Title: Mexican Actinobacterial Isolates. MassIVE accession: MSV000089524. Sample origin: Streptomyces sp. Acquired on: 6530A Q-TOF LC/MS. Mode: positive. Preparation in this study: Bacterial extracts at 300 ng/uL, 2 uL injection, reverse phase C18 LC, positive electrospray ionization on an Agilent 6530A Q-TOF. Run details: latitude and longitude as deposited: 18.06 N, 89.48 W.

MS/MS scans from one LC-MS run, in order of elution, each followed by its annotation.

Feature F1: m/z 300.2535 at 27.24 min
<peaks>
57.071: 975 C4H9+
71.081: 88
81.067: 371
83.086: 365 C6H11+
85.112: 492
90.053: 999 C3H8NO2+
97.098: 546
107.083: 297
109.102: 107 C8H13+
149.132: 83 C11H17+
212.115: 222
265.011: 100
282.051: 212
282.123: 35
</peaks>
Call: Likely formula C17H33NO3 ([M+H]+, ion C17H34NO3+). Class: Carboxylic acids and derivatives.
Possible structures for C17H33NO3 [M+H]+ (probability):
2-[methyl(tetradecanoyl)amino]acetic acid, CCCCCCCCCCCCCC(=O)N(C)CC(=O)O 0.17
Gly-C15:0, CCCCCCCCCCCCCCC(=O)NCC(=O)O 0.07
Ala-C14:0, CCCCCCCCCCCCCC(=O)NC(C)C(=O)O 0.06
something else 0.70

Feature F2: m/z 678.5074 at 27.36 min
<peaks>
57.068: 717 C4H9+
67.053: 309 C5H7+
69.069: 295 C5H9+
71.087: 410 C5H11+
81.069: 458 C6H9+
83.083: 67
85.100: 489 C6H13+
95.086: 999 C7H11+
97.100: 340 C7H13+
99.082: 86
101.057: 266
109.099: 289
111.113: 111
112.138: 45
133.087: 206
137.127: 249
165.162: 115 C12H21+
247.204: 54 C17H27O+
296.357: 54
537.432: 76
537.510: 361
541.561: 49 C35H73O3+
</peaks>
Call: Likely formula C36H72NO8P ([M+H]+, ion C36H73NO8P+). Class: Glycerophospholipids.

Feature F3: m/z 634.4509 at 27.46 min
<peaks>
71.084: 999 C5H11+
85.100: 322 C6H13+
89.057: 380
121.059: 284
131.069: 49 C6H11O3+
133.086: 284 C6H13O3+
159.123: 49
247.212: 599
280.245: 99
291.217: 37
</peaks>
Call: Ion formula C33H64NO10+; adduct and structure open. Class: Phenol ethers.

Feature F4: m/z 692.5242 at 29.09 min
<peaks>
55.054: 278 C4H7+
57.071: 703 C4H9+
67.054: 74 C5H7+
69.070: 251 C5H9+
71.058: 54
71.086: 999 C5H11+
81.069: 610 C6H9+
83.085: 315 C6H11+
85.100: 494 C6H13+
93.064: 159
95.089: 315
97.100: 381 C7H13+
109.104: 215
111.118: 181 C8H15+
123.118: 54 C9H15+
137.130: 75
141.155: 82
179.179: 56 C13H23+
207.217: 56
282.271: 77
313.277: 259
551.516: 284
</peaks>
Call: Ion formula C37H75NO8P+; adduct and structure open. Class: Glycerophospholipids.

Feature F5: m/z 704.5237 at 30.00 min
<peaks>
71.085: 999 C5H11+
81.066: 51
97.097: 163
563.511: 49 C33H72O4P+
</peaks>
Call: Ion formula C38H75NO8P+; adduct and structure open. Class: Glycerophospholipids.

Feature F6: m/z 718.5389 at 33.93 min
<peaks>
57.070: 152 C4H9+
58.969: 17
67.054: 209 C5H7+
81.070: 337 C6H9+
83.083: 294
85.062: 204
93.068: 424
95.085: 999 C7H11+
95.877: 20
97.099: 339 C7H13+
109.097: 82
111.074: 31
111.113: 276
121.104: 29
177.158: 32
282.273: 110
308.280: 19
445.287: 57 C20H46O8P+
577.514: 65 C37H69O4+
578.389: 38
611.594: 26
658.596: 36
</peaks>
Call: Likely formula C39H73O8P ([M+NH4]+, ion C39H77NO8P+). Class: Glycerophospholipids.

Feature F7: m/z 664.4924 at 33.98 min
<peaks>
69.069: 234 C5H9+
71.085: 175 C5H11+
81.065: 125
95.085: 999 C7H11+
109.099: 679
115.985: 92
271.887: 257
523.477: 51 C33H63O4+
</peaks>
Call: Ion formula C35H71NO8P+; adduct and structure open. Class: Glycerophospholipids.

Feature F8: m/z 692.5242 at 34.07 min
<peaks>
57.068: 999 C4H9+
65.036: 74
67.054: 491 C5H7+
71.084: 60 C5H11+
81.068: 136 C6H9+
83.085: 310 C6H11+
85.102: 258 C6H13+
95.087: 677 C7H11+
97.102: 449 C7H13+
109.101: 840 C8H13+
111.116: 195 C8H15+
123.118: 134 C9H15+
137.125: 109
221.225: 89 C16H29+
268.264: 30
282.274: 45
293.981: 54
297.309: 72
388.966: 39
549.276: 46
551.489: 222
551.976: 35
</peaks>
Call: Ion formula C37H75NO8P+; adduct and structure open. Class: Glycerophospholipids.
